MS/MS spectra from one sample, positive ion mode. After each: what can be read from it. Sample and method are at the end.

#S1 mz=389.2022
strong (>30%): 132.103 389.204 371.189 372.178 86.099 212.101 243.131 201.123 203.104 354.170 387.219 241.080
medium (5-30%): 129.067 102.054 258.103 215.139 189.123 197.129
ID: Likely formula C16H28N4O7 ([M+H]+, ion C16H29N4O7+). (p = 0.97). RT = 119 s.
Peaks:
- 102.054 C4H8NO2+
- 129.067 C5H9N2O2+
- 132.103 C6H14NO2+
- 189.123 C8H17N2O3+
- 197.129 C10H17N2O2+ loss of C6H12N2O5
- 203.104 C8H15N2O4+ loss of C8H14N2O3
- 215.139 C10H19N2O3+ loss of C6H10N2O4
- 243.131 C6H19N4O6+ loss of C10H10O
- 372.178 C16H26N3O7+ loss of NH3
- 389.204 precursor

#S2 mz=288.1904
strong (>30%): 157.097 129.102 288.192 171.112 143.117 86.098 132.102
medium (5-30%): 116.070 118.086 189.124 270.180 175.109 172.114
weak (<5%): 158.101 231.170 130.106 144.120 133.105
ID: Likely formula C13H25N3O4 ([M+H]+, ion C13H26N3O4+). Likely class: Carboxylic acids and derivatives. (p = 1.00). RT = 140 s.
Peaks:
- 116.070 C5H10NO2+ loss of C8H16N2O2
- 118.086 C5H12NO2+ loss of C8H14N2O2
- 129.102 C6H13N2O+ loss of C7H13NO3
- 132.102 C6H14NO2+ loss of C7H12N2O2
- 157.097 C7H13N2O2+ loss of C6H13NO2
- 171.112 C8H15N2O2+ loss of C5H11NO2
- 175.109 C7H15N2O3+ loss of C6H11NO
- 189.124 C8H17N2O3+ loss of C5H9NO
- 231.170 C11H23N2O3+ loss of C2H3NO
- 288.192 precursor
Possible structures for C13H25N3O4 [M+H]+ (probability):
- Gly-Val-Leu, CC(C)CC(NC(=O)C(NC(=O)CN)C(C)C)C(=O)O (0.16)
- Gly-Leu-Val, CC(C)CC(NC(=O)CN)C(=O)NC(C(=O)O)C(C)C (0.11)
- Gly-Val-Ile, CCC(C)C(NC(=O)C(NC(=O)CN)C(C)C)C(=O)O (0.09)
- Gly-Ile-Val, CCC(C)C(NC(=O)CN)C(=O)NC(C(=O)O)C(C)C (0.07)
- none of these (0.57)

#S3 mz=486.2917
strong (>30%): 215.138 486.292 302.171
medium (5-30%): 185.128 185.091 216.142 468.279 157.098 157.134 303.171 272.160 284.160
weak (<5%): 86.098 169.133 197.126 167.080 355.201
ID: Likely formula C22H39N5O7 ([M+H]+, ion C22H40N5O7+). Likely class: Polypeptides. (p = 0.99). RT = 146 s.
Peaks:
- 157.098 C7H13N2O2+
- 157.134 C8H17N2O+
- 185.128 C9H17N2O2+
- 284.160 C13H22N3O4+
- 302.171 C13H24N3O5+ loss of C9H16N2O2
- 486.292 precursor
Possible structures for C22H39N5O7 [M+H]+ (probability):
- CC(C)CC(N)C(=O)NC(C)C(=O)NC(CO)C(=O)N1CCCC1C(=O)NC(C(=O)O)C(C)C (in silico) (0.09)
- CC(C)CC(NC(=O)C(C)N)C(=O)NC(CO)C(=O)N1CCCC1C(=O)NC(C(=O)O)C(C)C (in silico) (0.03)
- none of these (0.88)

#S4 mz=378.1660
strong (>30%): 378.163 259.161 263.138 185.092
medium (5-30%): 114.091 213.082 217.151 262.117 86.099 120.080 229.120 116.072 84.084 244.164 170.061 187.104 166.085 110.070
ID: Unknown. RT = 147 s

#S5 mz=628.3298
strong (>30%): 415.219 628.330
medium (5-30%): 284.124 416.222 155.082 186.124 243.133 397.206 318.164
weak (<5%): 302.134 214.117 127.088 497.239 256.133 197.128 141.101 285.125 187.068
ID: Likely formula C27H45N7O10 ([M+H]+, ion C27H46N7O10+). (p = 0.99). RT = 152 s.
Peaks:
- 155.082 C7H11N2O2+
- 186.124 C8H16N3O2+
- 256.133 C16H18NO2+
- 284.124 C12H18N3O5+
- 302.134 C12H20N3O6+
- 415.219 C18H31N4O7+
- 628.330 precursor
Possible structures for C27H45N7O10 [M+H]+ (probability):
- CCC(C)C(NC(=O)C(CCC(=O)O)NC(=O)CNC(=O)C1CCCN1C(=O)C(NC(=O)C(N)CC(N)=O)C(C)C)C(=O)O (in silico) (0.08)
- CC(C)CC(NC(=O)C(CCC(=O)O)NC(=O)CNC(=O)C1CCCN1C(=O)C(NC(=O)C(N)CC(N)=O)C(C)C)C(=O)O (in silico) (0.03)
- none of these (0.89)

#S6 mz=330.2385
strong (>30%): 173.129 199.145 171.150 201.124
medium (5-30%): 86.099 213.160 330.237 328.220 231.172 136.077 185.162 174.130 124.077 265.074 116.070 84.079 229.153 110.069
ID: Likely formula C16H31N3O4 ([M+H]+, ion C16H32N3O4+). (p = 0.94). RT = 156 s.
Peaks:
- 116.070 C5H10NO2+
- 136.077 C8H10NO+ loss of C8H22N2O3
- 171.150 C9H19N2O+ loss of C7H13NO3
- 173.129 C8H17N2O2+ loss of C8H15NO2
- 199.145 C10H19N2O2+ loss of C6H13NO2
- 201.124 C9H17N2O3+ loss of C7H15NO
- 213.160 C11H21N2O2+ loss of C5H11NO2
- 330.237 precursor

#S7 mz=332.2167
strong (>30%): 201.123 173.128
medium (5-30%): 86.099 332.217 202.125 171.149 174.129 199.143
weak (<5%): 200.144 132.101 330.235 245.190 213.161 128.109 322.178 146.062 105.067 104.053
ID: Likely formula C15H29N3O5 ([M+H]+, ion C15H30N3O5+). Likely class: Carboxylic acids and derivatives. (p = 0.96). RT = 159 s.
Peaks:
- 171.149 C9H19N2O+ loss of C6H11NO4
- 173.128 C8H17N2O2+ loss of C7H13NO3
- 174.129 C12H16N+ loss of C3H14N2O5
- 201.123 C9H17N2O3+ loss of C6H13NO2
- 332.217 precursor
Possible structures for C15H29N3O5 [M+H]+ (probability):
- Ser-Leu-Leu, CC(C)CC(NC(=O)C(CC(C)C)NC(=O)C(N)CO)C(=O)O (0.23)
- Ser-Leu-Ile, CCC(C)C(NC(=O)C(CC(C)C)NC(=O)C(N)CO)C(=O)O (0.09)
- Ser-Ile-Leu, CCC(C)C(NC(=O)C(N)CO)C(=O)NC(CC(C)C)C(=O)O (0.07)
- Ser-Ile-Ile, CCC(C)C(NC(=O)C(NC(=O)C(N)CO)C(C)CC)C(=O)O (0.05)
- none of these (0.56)

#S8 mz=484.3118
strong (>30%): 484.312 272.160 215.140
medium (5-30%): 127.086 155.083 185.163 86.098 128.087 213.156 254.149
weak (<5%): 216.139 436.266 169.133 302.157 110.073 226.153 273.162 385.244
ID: Likely formula C23H41N5O6 ([M+H]+, ion C23H42N5O6+). Likely class: Polypeptides. (p = 0.96). RT = 163 s.
Peaks:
- 155.083 C7H11N2O2+
- 169.133 C9H17N2O+
- 215.140 C10H19N2O3+
- 216.139 C14H18NO+
- 254.149 C12H20N3O3+
- 272.160 C12H22N3O4+
- 385.244 C18H33N4O5+ loss of C5H9NO
- 484.312 precursor
Possible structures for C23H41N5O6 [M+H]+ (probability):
- CC(C)CC(NC(=O)C(N)C(C)C)C(=O)NCC(=O)N1CCCC1C(=O)NC(C(=O)O)C(C)C (0.21)
- CCC(C)C(NC(=O)C(N)C(C)C)C(=O)NCC(=O)N1CCCC1C(=O)NC(C(=O)O)C(C)C (in silico) (0.06)
- CCC(C)C(N)C(=O)NC(C(=O)NCC(=O)N1CCCC1C(=O)NC(C(=O)O)C(C)C)C(C)C (in silico) (0.03)
- none of these (0.70)

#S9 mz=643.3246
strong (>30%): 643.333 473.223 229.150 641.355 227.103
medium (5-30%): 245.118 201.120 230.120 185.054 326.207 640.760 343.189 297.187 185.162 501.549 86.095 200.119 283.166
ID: No confident match or formula. RT = 184 s

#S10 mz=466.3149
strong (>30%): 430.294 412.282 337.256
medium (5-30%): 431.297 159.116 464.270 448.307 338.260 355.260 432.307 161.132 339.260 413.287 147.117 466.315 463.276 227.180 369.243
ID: Composition C26H44NO6+; not identified further. Likely class: Steroids and steroid derivatives. (p = 1.00). RT = 269 s.
Peaks:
- 147.117 C11H15+
- 159.116 C12H15+
- 227.180 C17H23+
- 338.260 C24H34O+•
- 369.243 C24H33O3+ loss of C2H11NO3
- 412.282 C23H40O6+•
- 430.294 C26H40NO4+ loss of 2 H2O
- 448.307 C26H42NO5+ loss of H2O
- 466.315 precursor
Possible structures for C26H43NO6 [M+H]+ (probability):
- glycohyocholic acid, CC(CCC(=O)NCC(=O)O)C1CCC2C3C(O)C(O)C4CC(O)CCC4(C)C3CCC12C (0.15)
- CC(CCC(=O)NCC(=O)O)C1CCC2C3(O)CCC4CC(O)CCC4(C)C3CC(O)C12C (0.05)
- none of these (0.80)

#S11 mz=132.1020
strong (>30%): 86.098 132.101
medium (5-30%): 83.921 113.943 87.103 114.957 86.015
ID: Likely formula C6H13NO2 ([M+H]+, ion C6H14NO2+). Likely class: Carboxylic acids and derivatives. (p = 0.97). RT = 286 s.
Peaks:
- 86.098 C5H12N+ loss of CH2O2
- 132.101 precursor
Possible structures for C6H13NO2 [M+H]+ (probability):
- Leucine, CC(C)CC(N)C(=O)O (0.35)
- none of these (0.65)

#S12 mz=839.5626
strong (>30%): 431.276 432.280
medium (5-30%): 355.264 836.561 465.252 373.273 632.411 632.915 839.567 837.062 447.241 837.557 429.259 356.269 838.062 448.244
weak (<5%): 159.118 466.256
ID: Composition C48H80NaO10+; not identified further. (p = 1.00). RT = 313 s.
Peaks:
- 159.118 C12H15+
- 355.264 C24H35O2+
- 373.273 C22H38NaO3+
- 429.259 C33H33+
- 431.276 C33H35+
- 839.567 precursor

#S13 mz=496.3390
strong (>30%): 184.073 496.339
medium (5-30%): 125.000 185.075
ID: Composition C24H51NO7P+; not identified further. Likely class: Glycerophospholipids. (p = 0.99). RT = 446 s.
Peaks:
- 125.000 C2H6O4P+
- 184.073 C9H12O4+•
- 496.339 precursor

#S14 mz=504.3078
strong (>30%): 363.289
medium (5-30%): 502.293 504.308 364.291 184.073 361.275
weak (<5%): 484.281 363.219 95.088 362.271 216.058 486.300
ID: Composition C25H47NO7P+; not identified further. Likely class: Glycerophospholipids. (p = 1.00). RT = 449 s.
Peaks:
- 184.073 C5H15NO4P+
- 361.275 C23H37O3+ loss of C2H10NO4P
- 363.289 C23H39O3+ loss of C2H8NO4P
- 504.308 precursor

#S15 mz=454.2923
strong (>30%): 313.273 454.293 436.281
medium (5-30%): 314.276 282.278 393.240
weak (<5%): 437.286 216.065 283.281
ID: Lipid: LPE 16:0 (C21H44NO7P, [M+H]+). RT = 454 s.
Peaks:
- 313.273 C19H37O3+ loss of C2H8NO4P
- 393.240 C19H38O6P+ loss of C2H7NO
- 436.281 C21H43NO6P+ loss of H2O
- 454.293 precursor

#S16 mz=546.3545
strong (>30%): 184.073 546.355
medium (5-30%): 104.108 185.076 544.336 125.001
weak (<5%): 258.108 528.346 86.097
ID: lysophosphatidylcholine; LPC 20:3; C28H52NO7P; [M+H]+. The chain is known only by its carbons and double bonds. RT = 458 s.
Peaks:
- 104.108 C5H14NO+
- 184.073 C5H15NO4P+
- 546.355 precursor

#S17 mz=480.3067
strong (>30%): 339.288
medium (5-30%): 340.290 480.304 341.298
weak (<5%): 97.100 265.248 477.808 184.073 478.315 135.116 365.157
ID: LPE 18:1, C23H46NO7P, [M+H]+; lysophosphatidylethanolamine by its class-specific fragments. RT = 461 s

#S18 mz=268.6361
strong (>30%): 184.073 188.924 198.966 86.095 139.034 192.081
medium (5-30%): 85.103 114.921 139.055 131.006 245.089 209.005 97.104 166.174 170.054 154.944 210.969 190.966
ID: Not annotated. RT = 468 s

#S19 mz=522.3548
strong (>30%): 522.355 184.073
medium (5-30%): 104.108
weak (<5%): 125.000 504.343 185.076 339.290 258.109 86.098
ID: Lipid: LPC 18:1 (C26H52NO7P, [M+H]+). Double-bond position and branching are not determined. RT = 472 s.
Peaks:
- 104.108 C5H14NO+
- 125.000 C2H6O4P+
- 184.073 C5H15NO4P+
- 522.355 precursor

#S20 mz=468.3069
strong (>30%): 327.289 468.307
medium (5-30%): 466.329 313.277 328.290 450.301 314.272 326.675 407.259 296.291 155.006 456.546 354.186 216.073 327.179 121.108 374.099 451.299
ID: Lipid: LPE 17:0 (C22H46NO7P, [M+H]+). RT = 478 s

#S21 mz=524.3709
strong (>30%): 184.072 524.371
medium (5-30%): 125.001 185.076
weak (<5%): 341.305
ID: Composition C26H55NO7P+; not identified further. Likely class: Glycerophospholipids. (p = 1.00). RT = 499 s.
Peaks:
- 125.001 C2H6O4P+
- 184.072 C9H12O4+•
- 341.305 C21H41O3+ loss of C5H14NO4P
- 524.371 precursor

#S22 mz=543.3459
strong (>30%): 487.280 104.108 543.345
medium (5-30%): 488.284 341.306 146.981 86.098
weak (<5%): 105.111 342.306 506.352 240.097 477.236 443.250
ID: Unassigned. RT = 512 s

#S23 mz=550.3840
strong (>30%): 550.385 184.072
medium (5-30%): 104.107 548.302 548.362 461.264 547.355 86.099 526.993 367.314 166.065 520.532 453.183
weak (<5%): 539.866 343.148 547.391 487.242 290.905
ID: lysophosphatidylcholine; LPC 20:1; C28H56NO7P; [M+H]+. RT = 526 s.
Peaks:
- 104.107 C5H14NO+
- 166.065 C12H8N+
- 184.072 C9H12O4+•
- 550.385 precursor

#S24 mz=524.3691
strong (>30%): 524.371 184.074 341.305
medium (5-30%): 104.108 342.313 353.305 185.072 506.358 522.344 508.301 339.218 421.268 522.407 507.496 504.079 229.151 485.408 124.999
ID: Lipid: LPC 18:0 (C26H54NO7P, [M+H]+). RT = 536 s.
Peaks:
- 104.108 C5H14NO+
- 184.074 C5H15NO4P+
- 341.305 C21H41O3+ loss of C5H14NO4P
- 353.305 C22H41O3+ loss of C4H14NO4P
- 524.371 precursor

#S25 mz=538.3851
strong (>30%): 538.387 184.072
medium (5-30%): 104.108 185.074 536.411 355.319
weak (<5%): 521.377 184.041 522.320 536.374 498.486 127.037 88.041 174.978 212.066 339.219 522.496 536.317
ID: Lipid: LPC 19:0 (C27H56NO7P, [M+H]+). RT = 537 s.
Peaks:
- 104.108 C5H14NO+
- 184.072 C9H12O4+•
- 538.387 precursor

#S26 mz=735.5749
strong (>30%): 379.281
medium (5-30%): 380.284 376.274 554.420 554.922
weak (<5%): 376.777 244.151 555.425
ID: Composition C42H80NaO8+; not identified further. Likely class: Glycerolipids. (p = 0.95). RT = 585 s.
Peaks:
- 379.281 C21H40NaO4+

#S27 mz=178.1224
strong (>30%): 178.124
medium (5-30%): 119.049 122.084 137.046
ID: Composition C11H16NO+; not identified further. (p = 0.94). RT = 632 s.
Peaks:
- 119.049 C8H7O+ loss of C3H9N
- 178.124 precursor

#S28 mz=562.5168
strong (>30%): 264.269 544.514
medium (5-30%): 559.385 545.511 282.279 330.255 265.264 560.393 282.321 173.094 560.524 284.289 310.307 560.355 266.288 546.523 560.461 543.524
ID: [M+H]+ of Cer 18:1;O2/18:2, C36H67NO3 (rule-based lipid annotation). Double-bond positions are not determined. RT = 799 s.
Peaks:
- 264.269 C18H34N+
- 282.279 C18H36NO+

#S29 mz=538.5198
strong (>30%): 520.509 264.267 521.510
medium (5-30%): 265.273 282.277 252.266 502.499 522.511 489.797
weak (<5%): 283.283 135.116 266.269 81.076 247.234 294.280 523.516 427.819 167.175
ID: [M+H]+ of Cer 18:1;O2/16:0, C34H67NO3; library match, given at the level the spectrum supports. (ceramide). RT = 830 s.
Peaks:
- 502.499 C34H64NO+ loss of 2 H2O
- 520.509 C34H66NO2+ loss of H2O

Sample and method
Source: Mus musculus
Acquired on: maXis
Health: SI, NASH, obese
Strain: C57Bl/6
Method: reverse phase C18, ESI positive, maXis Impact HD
Extract: ethanol-water (9:1)
Material: feces
Treatment: high-fat diet
Time: 11 months
Antibiotics: none
Data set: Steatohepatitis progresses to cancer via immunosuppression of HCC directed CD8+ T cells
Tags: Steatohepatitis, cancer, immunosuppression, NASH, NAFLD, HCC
